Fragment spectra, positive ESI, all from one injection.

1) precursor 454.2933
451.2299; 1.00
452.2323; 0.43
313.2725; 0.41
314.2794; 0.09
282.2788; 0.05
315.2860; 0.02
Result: lysophosphatidylethanolamine; LPE 16:0; C21H44NO7P; [M+H]+. Eluted at 419 s.
Fragment ions: 282.2788: C18H36NO+

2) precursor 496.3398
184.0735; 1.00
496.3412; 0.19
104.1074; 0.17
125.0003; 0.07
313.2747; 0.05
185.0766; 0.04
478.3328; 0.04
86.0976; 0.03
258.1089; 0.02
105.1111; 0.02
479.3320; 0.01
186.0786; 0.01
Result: Level 3: LPC 16:0 | C24H50NO7P | [M+H]+. The spectrum gives chain length, not branching or attachment site. Eluted at 421 s.
Fragment ions: 104.1074: C5H14NO+; 125.0003: C2H6O4P+; 184.0735: C5H15NO4P+; 313.2747: C19H37O3+; 496.3412: C24H51NO7P+ (precursor)

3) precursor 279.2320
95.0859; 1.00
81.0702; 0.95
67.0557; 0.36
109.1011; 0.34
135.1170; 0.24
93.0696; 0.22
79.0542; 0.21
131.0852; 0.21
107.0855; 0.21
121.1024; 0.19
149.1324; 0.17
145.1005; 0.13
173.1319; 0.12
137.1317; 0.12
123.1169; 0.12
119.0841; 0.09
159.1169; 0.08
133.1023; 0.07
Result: Ion formula C18H31O2+; adduct and structure open. Likely class: Fatty Acyls. Estimated probability 1.00. Eluted at 426 s.
Fragment ions: 79.0542: C6H7+; 81.0702: C6H9+; 93.0696: C7H9+; 95.0859: C7H11+; 107.0855: C8H11+; 109.1011: C8H13+; 123.1169: C9H15+; 131.0852: C10H11+; 133.1023: C10H13+; 135.1170: C10H15+; 137.1317: C10H17+; 145.1005: C11H13+; 149.1324: C11H17+

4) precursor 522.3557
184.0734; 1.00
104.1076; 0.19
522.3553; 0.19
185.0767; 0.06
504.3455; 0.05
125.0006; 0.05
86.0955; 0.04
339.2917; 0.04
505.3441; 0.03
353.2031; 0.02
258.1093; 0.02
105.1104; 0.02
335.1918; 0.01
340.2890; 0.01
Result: Lipid: LPC 18:1 (C26H52NO7P, [M+H]+). Double-bond position and branching are not determined. Eluted at 431 s.
Fragment ions: 104.1076: C5H14NO+; 125.0006: C2H6O4P+; 184.0734: C5H15NO4P+; 504.3455: C26H51NO6P+ (H2O lost); 522.3553: C26H53NO7P+ (precursor)

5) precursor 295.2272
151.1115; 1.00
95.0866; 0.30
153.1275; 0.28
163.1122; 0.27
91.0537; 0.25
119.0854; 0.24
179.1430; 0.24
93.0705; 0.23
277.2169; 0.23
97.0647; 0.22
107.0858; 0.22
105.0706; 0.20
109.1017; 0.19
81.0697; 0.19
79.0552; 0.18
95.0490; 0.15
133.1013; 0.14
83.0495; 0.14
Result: Level 3: C18H30O3 | [M+H]+ | FA 18:3;O or isomer. Eluted at 437 s.
Fragment ions: 79.0552: C6H7+; 81.0697: C6H9+; 83.0495: C5H7O+; 91.0537: C7H7+; 93.0705: C7H9+; 95.0490: C6H7O+; 95.0866: C7H11+; 97.0647: C6H9O+; 105.0706: C8H9+; 107.0858: C8H11+; 109.1017: C8H13+; 119.0854: C9H11+; 133.1013: C10H13+; 151.1115: C10H15O+; 153.1275: C10H17O+; 163.1122: C11H15O+; 179.1430: C12H19O+; 277.2169: C18H29O2+ (H2O lost)

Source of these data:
Source given for the study: food metagenome
Acquired on: maXis
Preparation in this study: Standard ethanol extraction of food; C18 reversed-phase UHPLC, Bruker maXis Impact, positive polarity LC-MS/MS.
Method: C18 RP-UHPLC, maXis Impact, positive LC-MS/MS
Extract: ethanol
Material: Tofu
Study: GFOP - Food - Plate13 complex
